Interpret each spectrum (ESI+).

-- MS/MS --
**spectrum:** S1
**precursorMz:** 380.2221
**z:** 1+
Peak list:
64.086/19;
65.954/18;
73.106/22;
88.862/18;
91.054/531 = C7H7+;
91.890/41;
92.058/36;
97.119/24;
115.071/20;
120.081/28 = C8H10N+;
172.112/44 = C12H14N+;
243.138/65 = C16H19O2+;
251.298/22;
273.148/26;
288.160/43 = C17H22NO3+ loss of C7H8;
301.140/21;
362.210/44;
380.222/999 = C24H30NO3+ precursor
ID: Composition C24H30NO3+; not identified further. Likely class: Piperidines. (p = 1.00). RT = 199 s

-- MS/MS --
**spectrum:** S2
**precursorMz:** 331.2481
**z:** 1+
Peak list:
67.055/177 = C5H7+;
69.070/195 = C5H9+;
80.948/146;
81.070/215 = C6H9+;
85.101/193 = C6H13+;
93.070/154 = C7H9+;
95.086/370 = C7H11+;
97.065/184 = C6H9O+;
113.096/290 = C7H13O+;
121.102/432 = C9H13+;
128.954/143;
139.112/444 = C9H15O+;
165.127/268 = C11H17O+;
185.118/143 = C10H17O3+;
203.128/135 = C10H19O4+;
277.216/633 = C18H29O2+ loss of 3 H2O;
295.227/999 = C18H31O3+ loss of 2 H2O;
296.231/250
ID: Ion C18H35O5+, likely [M+H]+ of C18H34O5; structure open. (p = 0.95). RT = 265 s

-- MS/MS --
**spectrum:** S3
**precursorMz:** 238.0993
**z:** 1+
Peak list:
55.055/15 = C4H7+;
70.065/11 = C4H8N+;
71.073/40;
72.081/56 = C4H10N+;
131.073/77 = C9H9N+•;
132.081/15 = C9H10N+;
139.031/118 = C8H8Cl+ loss of C5H9NO;
140.035/11;
141.028/13;
166.042/91 = C9H9ClN+ loss of C4H8O;
167.026/27 = C9H8ClO+ loss of C4H9N;
167.050/149 = C9H10ClN+•;
168.039/12;
169.047/18;
182.037/17 = C9H9ClNO+ loss of C4H8;
184.053/14 = C9H11ClNO+ loss of C4H6;
220.089/19 = C13H15ClN+ loss of H2O;
238.099/999 = C13H17ClNO+ precursor
ID: Composition C13H17ClNO+; not identified further. Likely class: Oxazinanes. (p = 1.00). RT = 158 s

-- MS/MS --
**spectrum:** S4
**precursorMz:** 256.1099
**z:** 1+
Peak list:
70.065/22;
71.073/29;
72.081/33 = C4H10N+;
131.073/46;
139.031/56 = C8H8Cl+;
166.042/66 = C9H9ClN+ loss of C4H10O2;
167.026/23 = C9H8ClO+ loss of C4H11NO;
167.050/114 = C9H10ClN+•;
168.059/17;
169.047/19;
184.053/72 = C9H11ClNO+ loss of C4H8O;
220.089/29 = C13H15ClN+ loss of 2 H2O;
238.099/999 = C13H17ClNO+ loss of H2O;
239.103/164;
240.096/211;
256.110/49 = C13H19ClNO2+ precursor
ID: C13H18ClNO2, [M+H]+: Radafaxine or an isomer (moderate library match). CC1NC(C)(C)COC1(O)c1cccc(Cl)c1 The isomer hydroxybupropion (CC(NC(C)(C)CO)C(=O)c1cccc(Cl)c1) fits about as well. (Organoheterocyclic compounds > Oxazinanes). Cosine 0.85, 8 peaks. RT = 162 s

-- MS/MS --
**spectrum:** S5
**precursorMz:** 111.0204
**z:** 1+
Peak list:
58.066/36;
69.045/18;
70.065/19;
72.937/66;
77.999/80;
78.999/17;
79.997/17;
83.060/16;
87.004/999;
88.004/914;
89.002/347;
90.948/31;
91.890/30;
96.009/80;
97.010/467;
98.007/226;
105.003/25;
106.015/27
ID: No confident match or formula. RT = 373 s

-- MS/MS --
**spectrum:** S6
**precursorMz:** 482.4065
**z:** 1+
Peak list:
57.070/22;
64.978/19;
85.102/14;
87.044/18;
89.060/999;
90.063/39;
90.977/29;
97.101/14;
133.086/447;
134.090/21;
151.097/15;
177.112/91;
180.816/14;
195.123/23;
239.149/19;
283.175/362 = C12H27O7+;
284.179/41;
326.779/14
ID: Ion C25H56NO7+, likely [M+NH4]+ of C25H52O7; structure open. Likely class: Organooxygen compounds. (p = 0.91). RT = 374 s.
Chance of each structure for C25H52O7 [M+NH4]+: CCCCCCCCCCCCCOCCOCCOCCOCCOCCOCCO, p=28%; CCCCCCCCCCCC(C)OCCOCCOCCOCCOCCOCCO (in silico), p=6%; other, p=66%

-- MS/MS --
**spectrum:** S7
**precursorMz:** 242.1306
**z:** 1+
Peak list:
57.070/81 = C4H9+ from *C(C)(C)C;
131.073/20;
151.031/27;
168.058/999 = C9H11ClN+ loss of C4H10O;
169.023/30;
169.061/96;
170.055/166;
185.056/12;
186.050/141;
186.068/328 = C9H13ClNO+ from *NC(C)C(O)c1cccc(Cl)c1;
187.053/16;
187.072/32;
188.065/61;
242.131/215 = C13H21ClNO+ precursor
ID: threo-Dihydrobupropion, CC(NC(C)(C)C)C(O)c1cccc(Cl)c1; C13H20ClNO, [M+H]+. No standard was run. Likely class: Benzene and substituted derivatives. (p = 0.95). RT = 179 s.
Chance of each structure for C13H20ClNO [M+H]+: threo-Dihydrobupropion, CC(NC(C)(C)C)C(O)c1cccc(Cl)c1, p=95%; other, p=5%

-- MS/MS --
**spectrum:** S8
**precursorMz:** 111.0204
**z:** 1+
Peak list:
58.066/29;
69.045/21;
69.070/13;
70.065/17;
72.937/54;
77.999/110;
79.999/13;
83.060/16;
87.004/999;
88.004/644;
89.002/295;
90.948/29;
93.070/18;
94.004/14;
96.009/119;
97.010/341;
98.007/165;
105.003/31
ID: No annotation. RT = 363 s

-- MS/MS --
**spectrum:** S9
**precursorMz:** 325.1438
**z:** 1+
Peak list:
60.922/36;
63.003/36;
69.070/49 = C5H9+;
75.054/39;
80.948/94;
91.890/51;
143.089/46;
179.086/999 = C14H11+;
180.089/90;
205.065/256 = C15H9O+;
207.117/411 = C16H15+;
208.120/57;
223.121/46;
243.086/52;
251.107/85 = C17H15O2+ loss of C3H6O2;
258.178/55;
265.741/47
ID: Ion C20H21O4+, likely [M+H]+ of C20H20O4; structure open. (p = 0.95). RT = 325 s.
Chance of each structure for C20H20O4 [M+H]+: ethyl 9-(2-ethoxy-2-oxoethyl)fluorene-9-carboxylate, CCOC(=O)CC1(C(=O)OCC)c2ccccc2-c2ccccc21, p=30%; CCOC(=O)C1(C(=O)OCC)Cc2ccccc2-c2ccccc21 (in silico), p=8%; diethyl 2-(9H-fluoren-9-yl)propanedioate, CCOC(=O)C(C(=O)OCC)C1c2ccccc2-c2ccccc21, p=7%; other, p=55%

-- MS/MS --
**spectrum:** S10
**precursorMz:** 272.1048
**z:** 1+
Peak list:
84.960/27;
88.076/193 = C4H10NO+;
90.977/24;
97.065/30;
140.026/90 = C7H7ClN+;
147.068/69;
164.026/256;
166.023/44;
182.037/999 = C9H9ClNO+ loss of C4H10O2;
183.041/96;
184.034/192;
192.911/27;
200.048/31;
248.900/27;
254.094/868 = C13H17ClNO2+ loss of H2O;
255.098/139;
256.091/161;
272.105/84 = C13H19ClNO3+ precursor
ID: Ion C13H19ClNO3+, likely [M+H]+ of C13H18ClNO3; structure open. (p = 0.96). RT = 193 s

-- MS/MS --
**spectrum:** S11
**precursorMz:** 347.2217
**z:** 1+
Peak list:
80.948/206;
81.070/117 = C6H9+;
82.945/94;
90.977/97;
105.070/90 = C8H9+;
159.117/111 = C12H15+;
165.091/999 = C10H13O2+;
177.092/125 = C11H13O2+;
177.128/90 = C12H17O+;
191.107/104 = C12H15O2+;
203.107/600 = C13H15O2+;
205.123/124 = C13H17O2+;
217.122/96 = C14H17O2+;
311.201/181 = C21H27O2+ loss of 2 H2O;
319.191/122 = C19H27O4+ loss of C2H4;
329.211/362 = C21H29O3+ loss of H2O;
330.214/96;
347.221/164 = C21H31O4+ precursor
ID: Composition C21H31O4+; not identified further. (p = 1.00). RT = 241 s

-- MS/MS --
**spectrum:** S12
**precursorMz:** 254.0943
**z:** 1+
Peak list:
72.081/72 = C4H10N+;
95.086/131 = C7H11+;
97.065/145 = C6H9O+;
109.065/82 = C7H9O+;
109.101/108 = C8H13+;
111.081/71 = C7H11O+;
123.081/265 = C8H11O+;
137.096/106 = C9H13O+;
138.995/185 = C7H4ClO+;
140.027/83 = C7H7ClN+;
164.026/376 = C9H7ClN+ loss of C4H10O2;
165.088/90;
177.128/87 = C12H17O+ loss of CClNO;
179.107/167 = C11H15O2+ loss of C2H2ClN;
182.037/999 = C9H9ClNO+ loss of C4H8O;
238.099/279;
239.149/67;
254.094/621 = C13H17ClNO2+ precursor
ID: Composition C13H17ClNO2+; not identified further. Another ion of the same compound would help confirm this. (p = 0.94). RT = 193 s

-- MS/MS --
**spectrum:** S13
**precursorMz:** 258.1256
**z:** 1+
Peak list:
73.065/31;
131.073/13;
141.028/15;
151.031/24;
168.058/999 = C9H11ClN+ loss of C4H10O2;
169.047/30;
169.061/93;
170.055/179;
184.053/12;
186.050/17;
186.068/104 = C9H13ClNO+ loss of C4H8O;
187.072/16;
188.065/19;
239.103/34;
240.096/275;
240.115/65 = C13H19ClNO+ loss of H2O;
241.099/37;
258.126/363 = C13H21ClNO2+ precursor
ID: Ion C13H21ClNO2+, likely [M+H]+ of C13H20ClNO2; structure open. Likely class: Benzene and substituted derivatives. (p = 0.99). RT = 167 s.
Chance of each structure for C13H20ClNO2 [M+H]+: CC(NC(C)(C)CO)C(O)c1ccc(Cl)cc1, p=25%; CC(NC(C)(C)CO)C(O)c1cccc(Cl)c1, p=14%; other, p=61%

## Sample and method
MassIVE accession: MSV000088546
